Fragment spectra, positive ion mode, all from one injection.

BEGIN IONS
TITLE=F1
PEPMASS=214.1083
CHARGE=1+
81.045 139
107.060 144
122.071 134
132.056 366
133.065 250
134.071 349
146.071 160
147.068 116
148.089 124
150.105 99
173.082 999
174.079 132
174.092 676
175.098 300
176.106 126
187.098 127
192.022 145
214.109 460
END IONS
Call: Ion formula C11H12N5+; adduct and structure open. Elutes at 437 s.
Peaks:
- 81.045 = C4H5N2+
- 107.060 = C6H7N2+
- 122.071 = C6H8N3+ (C5H4N2 lost)
- 132.056 = C7H6N3+ (C4H6N2 lost)
- 134.071 = C7H8N3+ (C4H4N2 lost)
- 146.071 = C8H8N3+ (C3H4N2 lost)
- 173.082 = C9H9N4+ (C2H3N lost)
- 174.079 = C8H8N5+ (C3H4 lost)
- 187.098 = C10H11N4+ (HCN lost)
- 214.109 = C11H12N5+ (precursor)

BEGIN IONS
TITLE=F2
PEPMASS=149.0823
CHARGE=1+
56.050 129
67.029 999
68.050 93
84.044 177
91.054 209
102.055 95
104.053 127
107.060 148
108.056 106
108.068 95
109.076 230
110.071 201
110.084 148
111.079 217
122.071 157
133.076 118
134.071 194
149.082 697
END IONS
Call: Ion formula C7H9N4+; adduct and structure open. Elutes at 465 s.
Peaks:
- 56.050 = C3H6N+ (C4H3N3 lost)
- 67.029 = C3H3N2+ (C4H6N2 lost)
- 68.050 = C4H6N+ (C3H3N3 lost)
- 107.060 = C6H7N2+ (CH2N2 lost)
- 108.056 = C5H6N3+ (C2H3N lost)
- 109.076 = C6H9N2+ (CN2 lost)
- 110.071 = C5H8N3+ (C2HN lost)
- 122.071 = C6H8N3+ (HCN lost)
- 149.082 = C7H9N4+ (precursor)

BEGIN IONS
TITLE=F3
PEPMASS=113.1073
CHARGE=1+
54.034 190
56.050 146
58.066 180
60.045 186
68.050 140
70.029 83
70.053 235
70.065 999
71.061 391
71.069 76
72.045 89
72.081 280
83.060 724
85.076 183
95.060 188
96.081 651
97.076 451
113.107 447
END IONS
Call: C6H13N2+; most likely C6H12N2 as [M+H]+. No structure assigned. Elutes at 444 s.
Peaks:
- 54.034 = C3H4N+ (C3H9N lost)
- 56.050 = C3H6N+ (C3H7N lost)
- 58.066 = C3H8N+ (C3H5N lost)
- 68.050 = C4H6N+ (C2H7N lost)
- 70.065 = C4H8N+ (C2H5N lost)
- 71.061 = C3H7N2+ (C3H6 lost)
- 72.081 = C4H10N+ (C2H3N lost)
- 83.060 = C4H7N2+ (C2H6 lost)
- 85.076 = C4H9N2+ (C2H4 lost)
- 96.081 = C6H10N+ (NH3 lost)
- 97.076 = C5H9N2+ (CH4 lost)
- 113.107 = C6H13N2+ (precursor)

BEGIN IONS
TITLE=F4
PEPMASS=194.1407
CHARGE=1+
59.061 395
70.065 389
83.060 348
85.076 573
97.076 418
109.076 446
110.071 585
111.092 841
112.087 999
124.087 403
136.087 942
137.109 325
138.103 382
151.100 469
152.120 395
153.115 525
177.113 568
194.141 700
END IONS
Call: Ion formula C9H16N5+; adduct and structure open. Elutes at 455 s.
Peaks:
- 59.061 = C2H7N2+
- 70.065 = C4H8N+
- 83.060 = C4H7N2+
- 85.076 = C4H9N2+
- 97.076 = C5H9N2+ (C4H7N3 lost)
- 109.076 = C6H9N2+ (C3H7N3 lost)
- 110.071 = C5H8N3+ (C4H8N2 lost)
- 111.092 = C6H11N2+ (C3H5N3 lost)
- 112.087 = C5H10N3+ (C4H6N2 lost)
- 124.087 = C6H10N3+ (C3H6N2 lost)
- 136.087 = C7H10N3+ (C2H6N2 lost)
- 138.103 = C7H12N3+ (C2H4N2 lost)
- 194.141 = C9H16N5+ (precursor)

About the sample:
Organism or sample type: Mus musculus
Acquired on: Q Exactive
Study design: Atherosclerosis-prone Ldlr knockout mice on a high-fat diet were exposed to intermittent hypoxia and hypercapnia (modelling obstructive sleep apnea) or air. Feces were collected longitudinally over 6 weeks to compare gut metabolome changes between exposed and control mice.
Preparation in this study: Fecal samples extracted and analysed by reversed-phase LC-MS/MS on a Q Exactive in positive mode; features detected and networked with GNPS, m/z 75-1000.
Method: RPLC positive mode Q Exactive
Health: healthy
Treatment: air (control)
Material: feces
Medium: high-fat diet
Genotype: Ldlr knockout
Time: age 15 weeks
Data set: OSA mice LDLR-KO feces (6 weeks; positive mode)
